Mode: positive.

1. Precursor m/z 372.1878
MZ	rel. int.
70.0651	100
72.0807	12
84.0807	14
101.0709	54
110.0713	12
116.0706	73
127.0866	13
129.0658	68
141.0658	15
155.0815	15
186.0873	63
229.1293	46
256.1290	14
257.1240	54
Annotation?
Likely formula C15H25N5O6 ([M+H]+, ion C15H26N5O6+). (p = 1.00). It comes off at 1.3 min.
Fragment ions: 70.0651 C4H8N+; 72.0807 C4H10N+; 84.0807 C5H10N+; 101.0709 C4H9N2O+; 110.0713 C5H8N3+; 116.0706 C5H10NO2+; 127.0866 C6H11N2O+; 129.0658 C5H9N2O2+; 141.0658 C6H9N2O2+; 155.0815 C7H11N2O2+; 186.0873 C7H12N3O3+; 229.1293 C9H17N4O3+; 256.1290 C11H18N3O4+; 257.1240 C10H17N4O4+

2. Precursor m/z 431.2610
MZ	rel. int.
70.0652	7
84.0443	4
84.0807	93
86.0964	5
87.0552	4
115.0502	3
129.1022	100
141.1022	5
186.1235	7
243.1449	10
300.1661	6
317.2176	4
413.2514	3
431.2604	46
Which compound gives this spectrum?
Likely formula C18H34N6O6 ([M+H]+, ion C18H35N6O6+). Class: Polypeptides. (p = 0.99). It comes off at 1.3 min.
Fragment ions: 70.0652 C4H8N+; 84.0443 C4H6NO+; 84.0807 C5H10N+; 86.0964 C5H12N+; 129.1022 C6H13N2O+; 141.1022 C7H13N2O+; 186.1235 C8H16N3O2+; 243.1449 C10H19N4O3+; 300.1661 C12H22N5O4+; 317.2176 C14H29N4O4+; 431.2604 precursor

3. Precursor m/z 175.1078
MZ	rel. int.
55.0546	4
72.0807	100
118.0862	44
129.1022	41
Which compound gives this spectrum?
Composition C7H15N2O3+; not identified further. Class: Carboxylic acids and derivatives. May be an in-source fragment. (p = 1.00). It comes off at 1.1 min.
Fragment ions: 72.0807 C4H10N+; 118.0862 C5H12NO2+ (C2H3NO lost); 129.1022 C6H13N2O+ (CH2O2 lost)

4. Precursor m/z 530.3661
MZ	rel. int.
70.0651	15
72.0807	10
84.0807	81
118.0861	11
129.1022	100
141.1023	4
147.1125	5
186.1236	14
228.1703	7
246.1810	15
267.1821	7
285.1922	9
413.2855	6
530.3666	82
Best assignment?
Likely formula C24H47N7O6 ([M+H]+, ion C24H48N7O6+). Class: Polypeptides. (p = 0.99). It comes off at 1.2 min.
Ranked candidates for C24H47N7O6 [M+H]+: CC(C)C(NC(=O)C(CCCCN)NC(=O)C(NC(=O)C(CCCCN)NC(=O)CN)C(C)C)C(=O)O (in silico), p=0.06; CC(C)C(NC(=O)C(CCCCN)NC(=O)C(NC(=O)CNC(=O)C(N)CCCCN)C(C)C)C(=O)O (in silico), p=0.04; not listed, p=0.90
Fragment ions: 70.0651 C4H8N+; 72.0807 C4H10N+; 84.0807 C5H10N+; 118.0861 C5H12NO2+; 129.1022 C6H13N2O+; 147.1125 C6H15N2O2+; 186.1236 C8H16N3O2+; 228.1703 C11H22N3O2+; 246.1810 C11H24N3O3+; 267.1821 C13H23N4O2+; 285.1922 C13H25N4O3+; 413.2855 C19H37N6O4+; 530.3666 precursor

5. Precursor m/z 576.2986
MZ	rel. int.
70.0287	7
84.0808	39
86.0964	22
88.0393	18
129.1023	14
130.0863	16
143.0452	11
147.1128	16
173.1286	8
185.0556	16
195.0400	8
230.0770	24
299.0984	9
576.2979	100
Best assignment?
Likely formula C23H41N7O10 ([M+H]+, ion C23H42N7O10+). (p = 0.99). It comes off at 1.1 min.
Fragment ions: 70.0287 C3H4NO+; 84.0808 C5H10N+; 86.0964 C5H12N+; 88.0393 C3H6NO2+; 129.1023 C6H13N2O+; 130.0863 C6H12NO2+; 143.0452 C5H7N2O3+; 147.1128 C6H15N2O2+; 173.1286 C8H17N2O2+; 185.0556 C7H9N2O4+; 195.0400 C8H7N2O4+; 230.0770 C8H12N3O5+; 576.2979 precursor

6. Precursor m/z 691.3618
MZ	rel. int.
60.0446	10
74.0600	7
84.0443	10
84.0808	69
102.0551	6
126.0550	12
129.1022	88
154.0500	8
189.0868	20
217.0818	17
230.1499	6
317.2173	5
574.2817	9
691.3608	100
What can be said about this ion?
Likely formula C28H50N8O12 ([M+H]+, ion C28H51N8O12+). Class: Carboxylic acids and derivatives. (p = 0.91). It comes off at 1.2 min.
Fragment ions: 60.0446 C2H6NO+; 74.0600 C3H8NO+; 84.0443 C4H6NO+; 84.0808 C5H10N+; 102.0551 C4H8NO2+; 126.0550 C6H8NO2+; 129.1022 C6H13N2O+; 154.0500 C7H8NO3+; 189.0868 C7H13N2O4+; 217.0818 C8H13N2O5+; 230.1499 C10H20N3O3+; 317.2173 C14H29N4O4+; 574.2817 C23H40N7O10+; 691.3608 precursor

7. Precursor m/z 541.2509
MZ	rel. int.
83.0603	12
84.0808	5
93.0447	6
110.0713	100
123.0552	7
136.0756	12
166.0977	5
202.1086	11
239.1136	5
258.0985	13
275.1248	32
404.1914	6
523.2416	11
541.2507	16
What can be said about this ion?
Likely formula C25H32N8O6 ([M+H]+, ion C25H33N8O6+). Class: Polypeptides. (p = 0.99). It comes off at 1.1 min.
Ranked candidates for C25H32N8O6 [M+H]+: CC(O)C(NC(=O)C(Cc1cnc[nH]1)NC(=O)C(N)Cc1cnc[nH]1)C(=O)NC(Cc1ccccc1)C(=O)O (in silico), p=0.15; not listed, p=0.85
Fragment ions: 83.0603 C4H7N2+; 84.0808 C5H10N+; 93.0447 C5H5N2+; 110.0713 C5H8N3+; 123.0552 C6H7N2O+; 136.0756 C8H10NO+; 166.0977 C8H12N3O+; 202.1086 C10H12N5+; 239.1136 C10H15N4O3+; 523.2416 C25H31N8O5+ (H2O lost); 541.2507 precursor

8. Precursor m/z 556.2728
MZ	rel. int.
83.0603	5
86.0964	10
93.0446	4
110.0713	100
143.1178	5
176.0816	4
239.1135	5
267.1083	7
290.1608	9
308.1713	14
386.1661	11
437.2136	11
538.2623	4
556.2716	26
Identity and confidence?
Likely formula C23H37N7O9 ([M+H]+, ion C23H38N7O9+). Class: Polypeptides. (p = 1.00). It comes off at 1.1 min.
Fragment ions: 83.0603 C4H7N2+; 86.0964 C5H12N+; 93.0446 C5H5N2+; 110.0713 C5H8N3+; 143.1178 C7H15N2O+; 386.1661 C15H24N5O7+; 437.2136 C19H29N6O6+; 538.2623 C23H36N7O8+ (H2O lost); 556.2716 precursor

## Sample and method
Organism or sample type: Homo sapiens
Instrument: Q Exactive
Treatment: before Trikafta
Clinical group: cystic fibrosis
Project: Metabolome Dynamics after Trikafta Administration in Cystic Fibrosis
Tags: Cystic fibrosis, TRIKAFTA
